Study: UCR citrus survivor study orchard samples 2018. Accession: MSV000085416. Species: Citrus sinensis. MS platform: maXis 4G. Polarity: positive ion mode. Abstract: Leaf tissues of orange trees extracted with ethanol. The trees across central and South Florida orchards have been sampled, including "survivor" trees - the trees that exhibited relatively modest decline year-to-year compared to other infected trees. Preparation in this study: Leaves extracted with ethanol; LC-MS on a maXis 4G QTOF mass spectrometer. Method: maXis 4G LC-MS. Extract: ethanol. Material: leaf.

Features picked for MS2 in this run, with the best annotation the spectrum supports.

{"id": 1, "z": "1+", "retentionTimeS": 194, "pepmass": 237.0760, "m_z": [123.0422, 131.0516, 133.0283, 137.0595, 147.0425, 148.0499, 149.0577, 151.0391, 161.0230, 162.0331, 163.0380, 165.0549, 166.0629, 175.0383, 176.0461, 178.0267, 178.0603, 179.0311, 181.0842, 191.0347, 192.0395, 193.0493, 194.0571, 203.0332, 204.0425, 205.0157, 207.0287, 208.0286, 209.0413, 209.0781, 219.1745, 221.0447, 222.0527, 223.0567, 237.0758], "intensity": [1, 1, 1, 1, 2, 4, 1, 3, 2, 1, 1, 1, 1, 2, 8, 1, 4, 1, 2, 3, 1, 5, 2, 2, 4, 1, 11, 1, 1, 1, 1, 2, 7, 1, 100], "ann": ["", "", "C8H5O2+", "C8H9O2+", "", "", "", "C8H7O3+ (loss of C4H6O2)", "C9H5O3+ (loss of C3H8O2)", "", "C9H7O3+ (loss of C3H6O2)", "C9H9O3+ (loss of C3H4O2)", "C9H10O3+•", "C10H7O3+ (loss of C2H6O2)", "C10H8O3+•", "", "", "", "", "C10H7O4+ (loss of C2H6O)", "", "C10H9O4+ (loss of C2H4O)", "C10H10O4+•", "C11H7O4+ (loss of CH6O)", "C11H8O4+•", "", "C10H7O5+ (loss of C2H6)", "", "", "", "", "C11H9O5+ (loss of CH4)", "C11H10O5+•", "", "C12H13O5+ (precursor)"]}
Call: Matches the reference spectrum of 6,7,8-trimethoxychromen-2-one. Formula C12H12O5, ion [M+H]+, structure COc1cc2ccc(=O)oc2c(OC)c1OC. (Phenylpropanoids and polyketides / Coumarins and derivatives)

{"id": 2, "z": "1+", "retentionTimeS": 194, "pepmass": 573.1582, "m_z": [88.0399, 127.0396, 137.0599, 147.0427, 159.0424, 165.0544, 175.0370, 176.0722, 183.0661, 183.0842, 187.0368, 188.0370, 190.0868, 192.0293, 192.0656, 207.0667, 208.0626, 229.0869, 237.0836, 243.1716, 244.0968, 249.1074, 265.1053, 266.1401, 297.1202, 305.2505, 327.1569, 345.2366, 349.1471, 391.0940, 409.1105, 410.1123, 411.1166, 571.2117, 571.3169, 573.1580], "intensity": [4, 3, 4, 6, 14, 11, 8, 5, 4, 4, 26, 3, 6, 4, 3, 17, 4, 3, 4, 3, 4, 3, 7, 3, 3, 6, 10, 7, 4, 3, 90, 16, 4, 9, 3, 100], "ann": ["", "", "C8H9O2+", "", "C8H8NaO2+", "C9H9O3+", "C8H8NaO3+", "", "", "", "C9H8NaO3+", "", "", "", "", "", "", "", "", "", "", "", "C12H18NaO5+", "", "", "", "C18H24NaO4+", "", "", "", "C17H22NaO10+", "", "", "", "", "C26H30NaO13+ (precursor)"]}
Call: Likely formula C26H30O13 ([M+Na]+, ion C26H30NaO13+).
Possible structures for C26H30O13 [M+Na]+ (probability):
- COC(=O)C1=COC(OC2OC(CO)C(O)C(O)C2O)C2C(CO)=CC(OC(=O)C=Cc3ccc(O)cc3)C12: 0.31
- other: 0.69

{"id": 3, "z": "1+", "retentionTimeS": 196, "pepmass": 330.0973, "m_z": [198.0552, 201.0417, 213.0440, 226.0516, 227.0608, 229.0384, 239.0710, 240.0699, 242.0429, 243.0506, 244.0576, 254.0438, 255.0470, 256.0623, 258.0356, 258.0749, 268.0610, 269.0668, 270.0389, 272.0538, 273.0580, 284.0563, 286.0723, 287.0777, 296.0558, 297.0612, 298.0667, 298.1153, 299.0735, 300.0508, 301.0590, 314.0645, 315.0738, 316.0760, 328.1628, 330.0983], "intensity": [2, 2, 1, 2, 2, 2, 1, 3, 2, 2, 2, 3, 2, 1, 1, 2, 4, 2, 3, 7, 2, 3, 5, 2, 2, 5, 1, 2, 1, 16, 2, 14, 50, 8, 6, 100], "ann": ["", "", "", "", "", "", "", "", "", "", "", "C14H8NO4+ (loss of C3H8O2)", "", "", "", "", "C15H10NO4+ (loss of C2H6O2)", "", "C14H8NO5+ (loss of C3H8O)", "", "", "C15H10NO5+ (loss of C2H6O)", "", "", "C16H10NO5+ (loss of CH6O)", "", "", "", "", "C15H10NO6+ (loss of C2H6)", "", "", "C16H13NO6+•", "", "", "C17H16NO6+ (precursor)"]}
Call: Likely formula C17H15NO6 ([M+H]+, ion C17H16NO6+). Class: Quinolines and derivatives.
Possible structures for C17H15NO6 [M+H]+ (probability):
- COc1c2c(cc3c1c(=O)c1ccc(O)c(OC)c1n3C)OCO2: 0.24
- other: 0.76

{"id": 4, "z": "1+", "retentionTimeS": 196, "pepmass": 302.1391, "m_z": [132.1014, 145.0517, 173.0454, 174.0556, 175.0395, 177.0419, 180.0808, 181.1258, 183.0676, 183.1062, 184.0737, 188.0746, 196.1103, 197.1203, 200.1664, 202.0867, 209.0844, 210.0915, 218.0442, 219.0510, 224.1108, 225.1121, 226.0851, 226.1225, 228.1372, 233.0779, 234.0781, 242.1191, 252.1023, 254.1542, 259.0542, 266.1545, 270.1154, 273.0871, 284.1624, 302.1387], "intensity": [13, 8, 5, 29, 5, 6, 5, 5, 6, 4, 17, 6, 15, 8, 13, 5, 9, 5, 83, 13, 18, 7, 5, 8, 10, 11, 22, 10, 16, 4, 6, 6, 20, 19, 6, 100], "ann": ["C6H14NO2+", "", "", "C10H8NO2+", "C10H7O3+", "", "C13H10N+", "", "", "", "C9H12O4+•", "", "C11H16O3+•", "C14H15N+•", "", "C12H12NO2+", "C14H11NO+•", "C14H12NO+ (loss of C3H8O3)", "C11H8NO4+ (loss of C6H12)", "", "", "", "", "C15H16NO+ (loss of C2H4O3)", "", "", "", "", "C16H14NO2+ (loss of CH6O2)", "", "", "", "", "", "", "C17H20NO4+ (precursor)"]}
Call: Likely formula C17H19NO4 ([M+H]+, ion C17H20NO4+).

{"id": 5, "z": "1+", "retentionTimeS": 197, "pepmass": 207.0653, "m_z": [81.0691, 87.0423, 91.0541, 92.0592, 95.0507, 97.9888, 104.0259, 119.0069, 119.0489, 121.0294, 122.0285, 131.0484, 133.0269, 135.0834, 136.0454, 146.0380, 147.0442, 148.0509, 149.0242, 157.0391, 160.0142, 164.0474, 165.0501, 166.0627, 166.1364, 170.1067, 175.0390, 176.0435, 177.0246, 179.0697, 180.0711, 189.1286, 193.0526, 204.0575, 207.0660], "intensity": [2, 2, 6, 3, 2, 2, 2, 2, 30, 7, 2, 3, 4, 2, 3, 2, 42, 6, 4, 6, 2, 7, 2, 3, 2, 2, 97, 8, 4, 7, 2, 2, 3, 3, 100], "ann": ["", "", "C7H7+", "", "", "", "", "", "C8H7O+ (loss of C3H4O3)", "", "", "", "", "", "", "", "C9H7O2+ (loss of C2H4O2)", "", "C8H5O3+ (loss of C3H6O)", "", "", "", "", "", "", "", "C10H7O3+ (loss of CH4O)", "", "", "C10H11O3+ (loss of CO)", "", "", "", "", "C11H11O4+ (precursor)"]}
Call: Sinapic acid, COc1cc(C=CC(=O)O)cc(OC)c1O or a close isomer (C11H12O5, [M+H-H2O]+). Class: Cinnamic acids and derivatives.
Possible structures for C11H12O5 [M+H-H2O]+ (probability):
- Sinapic acid, COc1cc(C=CC(=O)O)cc(OC)c1O: 0.41
- other: 0.59

{"id": 6, "z": "1+", "retentionTimeS": 197, "pepmass": 293.1022, "m_z": [134.0615, 137.0593, 149.0588, 176.0115, 177.0551, 193.0486, 202.0288, 205.0501, 217.0499, 218.0557, 218.0781, 219.0328, 221.0452, 222.0502, 230.0606, 233.0816, 234.0813, 245.0838, 251.0688, 256.1339, 259.0970, 269.0881, 274.0690, 275.0907, 277.1080, 293.1009], "intensity": [9, 3, 2, 2, 5, 4, 4, 24, 7, 3, 3, 3, 25, 3, 2, 100, 11, 6, 8, 3, 2, 2, 6, 12, 5, 40], "ann": ["", "", "", "", "C10H9O3+", "", "", "C11H9O4+ (loss of C4H8O2)", "C12H9O4+ (loss of C3H8O2)", "", "", "", "C11H9O5+ (loss of C4H8O)", "", "", "C13H13O4+ (loss of C2H4O2)", "", "", "", "", "", "", "", "C15H15O5+ (loss of H2O)", "", "C15H17O6+ (precursor)"]}
Call: Likely formula C15H16O6 ([M+H]+, ion C15H17O6+). Class: Coumarins and derivatives.
Possible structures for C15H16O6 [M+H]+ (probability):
- Grandmarin, COc1cc2c(c3oc(=O)ccc13)C(O)C(O)C(C)(C)O2: 0.32
- other: 0.68

{"id": 7, "z": "1+", "retentionTimeS": 198, "pepmass": 713.2297, "m_z": [119.0493, 137.0586, 141.0555, 147.0439, 165.0542, 175.0388, 177.0548, 183.0655, 184.0692, 207.0655, 208.0684, 326.1374, 351.1064, 369.1191, 370.1199, 694.2534], "intensity": [5, 2, 3, 8, 5, 21, 8, 32, 3, 100, 12, 3, 4, 11, 3, 3], "ann": ["C8H7O+", "", "", "C9H7O2+", "C9H9O3+", "C10H7O3+", "C10H9O3+", "C9H11O4+", "", "C11H11O4+", "", "", "C17H19O8+", "C17H21O9+", "", ""]}
Call: Likely formula C32H40O18 ([M+H]+, ion C32H41O18+).

{"id": 8, "z": "1+", "retentionTimeS": 200, "pepmass": 660.2291, "m_z": [117.0315, 119.0479, 134.0587, 145.0284, 147.0439, 175.0391, 176.0401, 177.0546, 178.0579, 207.0647, 208.0676, 274.1040, 292.1194, 293.1211, 351.1129, 369.1184, 370.1187, 501.1326, 657.3045, 657.3467, 660.2281], "intensity": [3, 2, 3, 15, 7, 22, 3, 91, 10, 100, 12, 3, 62, 11, 5, 19, 2, 3, 4, 2, 13], "ann": ["", "", "", "C9H5O2+", "C9H7O2+", "C10H7O3+", "", "C10H9O3+", "", "C11H11O4+", "", "", "", "", "C10H23O13+", "C17H21O9+", "", "", "", "", "C32H38NO14+ (precursor)"]}
Call: Ion formula C32H38NO14+; adduct and structure open.

{"id": 9, "z": "1+", "retentionTimeS": 201, "pepmass": 570.2546, "m_z": [85.0286, 121.0978, 134.0595, 147.0426, 148.0723, 160.0753, 162.0552, 165.0572, 175.0392, 176.0700, 177.0518, 179.0743, 188.0715, 189.0742, 190.0583, 192.0656, 202.0869, 203.0766, 207.0648, 211.1072, 226.1218, 244.1331, 245.1353, 262.1443, 263.1491, 276.1610, 302.1747, 327.1624, 345.2387, 369.1274, 389.1402, 424.2023, 554.2650, 567.2012, 567.2684, 568.2194], "intensity": [6, 5, 5, 8, 7, 13, 4, 4, 9, 40, 7, 4, 45, 7, 4, 4, 4, 6, 28, 4, 13, 66, 8, 100, 14, 9, 4, 5, 5, 8, 4, 6, 6, 5, 4, 4], "ann": ["C4H5O2+", "", "C8H8NO+", "", "", "C10H10NO+", "C9H8NO2+", "", "C10H7O3+", "C10H10NO2+", "", "", "C11H10NO2+", "", "", "C10H10NO3+", "C12H12NO2+", "", "C11H11O4+", "", "C15H16NO+", "C15H18NO2+", "", "C15H20NO3+", "", "", "C18H24NO3+", "", "", "", "", "", "", "", "", ""]}
Call: Likely formula C27H39NO12 ([M+H]+, ion C27H40NO12+).

{"id": 10, "z": "1+", "retentionTimeS": 218, "pepmass": 547.2547, "m_z": [145.1018, 147.1175, 157.1011, 159.1164, 171.1183, 183.1159, 197.1325, 209.1337, 225.1260, 256.1329, 288.1174, 302.1047, 326.1891, 327.1972, 337.1800, 339.1950, 355.1910, 371.1882, 377.2121, 387.1928, 389.2008, 405.2074, 406.2069, 423.2185, 424.2254, 433.2018, 434.2064, 451.2124, 452.2177, 458.1826, 469.2237, 470.2287, 487.2329, 500.1927, 544.1821, 545.1847], "intensity": [23, 21, 23, 15, 12, 14, 20, 12, 14, 20, 14, 28, 14, 14, 15, 14, 44, 15, 16, 16, 19, 38, 13, 38, 15, 30, 12, 74, 31, 22, 100, 27, 46, 19, 50, 21], "ann": ["C11H13+", "C11H15+", "C12H13+", "C12H15+", "", "C14H15+", "C15H17+", "", "", "", "", "", "", "", "C22H25O3+", "C22H27O3+", "C22H27O4+", "", "C25H29O3+", "", "", "C26H29O4+", "", "", "C26H32O5+•", "C27H29O5+", "", "C27H31O6+ (loss of C2H8O4)", "", "", "C27H33O7+ (loss of C2H6O3)", "", "C27H35O8+ (loss of C2H4O2)", "", "", ""]}
Call: Ion formula C29H39O10+; adduct and structure open.

{"id": 11, "z": "1+", "retentionTimeS": 227, "pepmass": 220.0970, "m_z": [130.0652, 131.0724, 158.0582, 159.0680, 160.0712, 162.0543, 176.0696, 177.0732, 186.0533, 187.0630, 188.0661, 190.0504, 204.0653, 205.0730, 206.0772, 220.0971], "intensity": [5, 6, 2, 41, 7, 3, 5, 1, 2, 13, 2, 1, 2, 17, 2, 100], "ann": ["C9H8N+ (loss of C3H6O3)", "C9H9N+•", "", "C10H9NO+•", "", "C9H8NO2+ (loss of C3H6O)", "C10H10NO2+ (loss of C2H4O)", "", "", "C11H9NO2+•", "", "", "C11H10NO3+ (loss of CH4)", "C11H11NO3+•", "", "C12H14NO3+ (precursor)"]}
Call: Ion formula C12H14NO3+; adduct and structure open.

{"id": 12, "z": "1+", "retentionTimeS": 232, "pepmass": 674.2454, "m_z": [134.0601, 135.0822, 145.1040, 149.0911, 159.1187, 170.0918, 171.0767, 171.1170, 175.0375, 176.0413, 193.1263, 207.0666, 218.0794, 228.1014, 239.0925, 246.1108, 255.0929, 260.1313, 288.1251, 289.1272, 294.0915, 296.1122, 306.1306, 331.1589, 349.1405, 425.3116, 450.1847, 451.1870, 468.1797, 495.2718, 515.2950, 656.2370, 657.2422, 671.3127, 672.1863, 674.2488], "intensity": [60, 8, 7, 7, 10, 7, 8, 8, 32, 7, 7, 81, 16, 10, 7, 11, 7, 13, 100, 25, 8, 13, 10, 8, 15, 10, 18, 9, 9, 8, 8, 43, 20, 10, 7, 62], "ann": ["C8H8NO+", "C6H12FO2+", "", "", "C9H16FO+", "C7H12N3O2+", "", "", "", "", "", "C12H7N4+", "", "C14H14NO2+", "C13H11N4O+", "C7H13FN7O2+", "", "C13H15FN5+", "", "", "", "C11H24BrFN3+", "C12H16N7O3+", "", "", "", "", "", "C22H23FN7O4+", "C26H35N6O4+", "", "C31H40BrFN7O3+ (loss of H2O)", "", "", "", "C31H42BrFN7O4+ (precursor)"]}
Call: Level 4: C31H41BrFN7O4 | [M+H]+.

{"id": 13, "z": "1+", "retentionTimeS": 248, "pepmass": 318.2068, "m_z": [85.0652, 86.0683, 93.0684, 132.0813, 142.0677, 148.0764, 150.0905, 151.0478, 151.0979, 158.0627, 169.1225, 170.0925, 170.1252, 171.1301, 174.1275, 181.0866, 182.0952, 183.0727, 194.0970, 200.1080, 212.1142, 214.1222, 215.1287, 227.0690, 256.0611, 259.0963, 263.1139, 282.1462, 284.0527, 285.0644, 286.0650, 300.0913, 300.1619, 301.0880, 303.0733, 318.2090], "intensity": [72, 8, 3, 5, 3, 3, 13, 3, 5, 3, 100, 3, 4, 3, 7, 4, 3, 4, 3, 3, 3, 4, 3, 3, 6, 4, 3, 6, 7, 12, 3, 19, 3, 7, 5, 16], "ann": ["C5H9O+", "", "", "C9H10N+", "", "", "C9H12NO+", "", "", "", "C10H17O2+", "", "", "", "C12H16N+", "", "", "", "", "", "", "C14H16NO+", "", "", "", "", "", "", "", "", "", "", "", "", "", "C19H28NO3+ (precursor)"]}
Call: Ion formula C19H28NO3+; adduct and structure open.

{"id": 14, "z": "1+", "retentionTimeS": 250, "pepmass": 372.2176, "m_z": [135.1169, 156.0803, 168.0819, 170.0932, 171.1002, 180.0818, 181.0901, 182.0938, 184.0718, 194.0978, 195.1046, 196.1079, 206.0967, 209.0529, 209.1190, 222.1274, 223.1288, 224.1444, 234.1274, 235.1347, 236.1356, 240.1418, 252.1390, 253.1386, 254.1435, 267.9980, 270.1495, 308.2134, 311.0112, 336.1976, 347.0363, 354.2064, 355.2095, 362.0540, 370.1926, 372.2190], "intensity": [3, 9, 7, 12, 3, 10, 8, 7, 3, 12, 14, 3, 4, 4, 3, 15, 5, 10, 19, 3, 5, 5, 81, 20, 3, 4, 9, 3, 3, 6, 8, 61, 20, 4, 3, 100], "ann": ["C10H15+", "C11H10N+", "", "", "", "", "", "", "", "", "C14H13N+•", "", "", "", "", "C16H16N+", "", "", "", "", "", "", "C17H18NO+", "", "", "", "C17H20NO2+", "", "", "", "", "C22H28NO3+ (loss of H2O)", "", "", "", "C22H30NO4+ (precursor)"]}
Call: Ion formula C22H30NO4+; adduct and structure open.

{"id": 15, "z": "1+", "retentionTimeS": 263, "pepmass": 396.2540, "m_z": [81.8941, 95.0848, 105.0701, 119.0865, 121.0290, 131.0809, 133.1000, 145.1021, 155.0922, 161.1327, 162.1374, 176.0718, 194.1609, 206.1252, 207.0728, 211.0842, 215.1846, 225.0886, 230.0872, 234.1496, 242.1132, 291.0918, 292.1703, 293.1483, 293.1700, 303.1004, 310.1819, 312.1026, 363.1990, 378.2441, 379.2395, 381.0692, 386.0883, 394.1858, 394.2567, 396.2532], "intensity": [2, 2, 5, 3, 5, 2, 4, 2, 3, 61, 7, 3, 2, 3, 3, 2, 3, 2, 4, 18, 4, 3, 3, 2, 4, 3, 3, 3, 2, 4, 3, 3, 3, 4, 4, 100], "ann": ["", "", "C8H9+", "C9H11+", "C7H5O2+", "", "", "", "", "C12H17+", "", "", "", "", "", "", "", "", "", "C14H20NO2+", "", "", "C20H22NO+", "", "", "", "", "", "", "C25H32NO2+ (loss of H2O)", "", "", "", "", "", "C25H34NO3+ (precursor)"]}
Call: Ion formula C25H34NO3+; adduct and structure open.

{"id": 16, "z": "1+", "retentionTimeS": 276, "pepmass": 318.2065, "m_z": [85.0647, 86.0684, 117.0577, 131.0703, 132.0806, 144.0797, 150.0910, 169.1227, 170.1258, 174.1292, 216.1378, 217.1006, 252.1019, 259.0994, 274.0992, 283.1031, 295.1112, 318.2064], "intensity": [83, 3, 3, 2, 6, 2, 15, 100, 11, 5, 3, 2, 2, 2, 2, 3, 3, 27], "ann": ["C5H9O+", "", "", "", "C9H10N+", "", "C9H12NO+", "C10H17O2+", "", "", "", "", "", "", "", "", "", "C19H28NO3+ (precursor)"]}
Call: Ion formula C19H28NO3+; adduct and structure open.

{"id": 17, "z": "1+", "retentionTimeS": 282, "pepmass": 200.1071, "m_z": [117.0572, 118.0651, 120.0456, 130.0648, 131.0684, 132.0450, 133.0493, 143.0740, 144.0789, 146.0601, 156.0806, 157.0885, 158.0602, 158.0964, 159.0656, 160.0731, 167.0735, 170.0605, 171.0679, 172.0753, 172.1124, 173.0783, 182.0960, 183.0992, 184.0748, 185.0829, 200.1075], "intensity": [1, 1, 1, 11, 1, 5, 1, 2, 3, 3, 1, 2, 28, 2, 4, 1, 7, 5, 1, 3, 4, 1, 10, 2, 2, 1, 100], "ann": ["", "C8H8N+ (loss of C5H6O)", "", "C9H8N+ (loss of C4H6O)", "", "C8H6NO+ (loss of C5H8)", "", "", "", "C9H8NO+ (loss of C4H6)", "", "", "C10H8NO+ (loss of C3H6)", "C11H12N+ (loss of C2H2O)", "", "", "C12H9N+•", "C11H8NO+ (loss of C2H6)", "", "C11H10NO+ (loss of C2H4)", "C12H14N+ (loss of CO)", "", "C13H12N+ (loss of H2O)", "", "C12H10NO+ (loss of CH4)", "", "C13H14NO+ (precursor)"]}
Call: Likely formula C13H13NO ([M+H]+, ion C13H14NO+).
Possible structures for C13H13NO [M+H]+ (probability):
- 3-(3'-Methyl-2'-butenylidene)-2-indolinone, CC(C)=CC=C1C(=O)Nc2ccccc21: 0.13
- 2-(3-methylbut-2-enylidene)-1H-indol-3-one, CC(C)=CC=C1Nc2ccccc2C1=O: 0.13
- 7,7-dimethyl-1H-pyrano[2,3-g]indole, CC1(C)C=Cc2c(ccc3cc[nH]c23)O1: 0.06
- other: 0.68

{"id": 18, "z": "1+", "retentionTimeS": 294, "pepmass": 345.0974, "m_z": [133.0275, 136.0157, 148.0519, 149.0604, 151.0385, 153.0169, 157.0668, 168.0053, 169.0112, 185.0606, 241.0507, 256.0724, 258.0504, 259.0599, 269.0443, 270.0464, 284.0679, 285.0725, 286.0489, 287.0541, 297.0364, 301.0687, 302.0818, 312.0632, 313.0702, 314.0420, 314.0760, 315.0516, 325.1259, 328.0936, 329.0626, 330.0729, 331.0777, 332.0797, 343.1190, 345.0976], "intensity": [1, 2, 4, 2, 1, 1, 1, 2, 2, 2, 2, 2, 1, 2, 4, 1, 20, 6, 2, 2, 1, 1, 1, 19, 11, 1, 2, 2, 1, 1, 3, 27, 3, 1, 10, 100], "ann": ["", "", "C9H8O2+•", "C9H9O2+", "", "", "", "", "", "C12H9O2+", "", "", "", "C14H11O5+ (loss of C4H6O2)", "C15H9O5+ (loss of C3H8O2)", "", "C16H12O5+•", "", "", "C15H11O6+ (loss of C3H6O)", "", "", "", "C17H12O6+•", "C17H13O6+ (loss of CH4O)", "", "", "", "", "", "", "C17H14O7+•", "", "", "", "C18H17O7+ (precursor)"]}
Call: Likely formula C18H16O7 ([M+H]+, ion C18H17O7+). Class: Flavonoids.
Possible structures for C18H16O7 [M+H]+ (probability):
- Cirsilineol, COc1cc(-c2cc(=O)c3c(O)c(OC)c(OC)cc3o2)ccc1O: 0.50
- Eupatorin, COc1ccc(-c2cc(=O)c3c(O)c(OC)c(OC)cc3o2)cc1O: 0.31
- other: 0.19
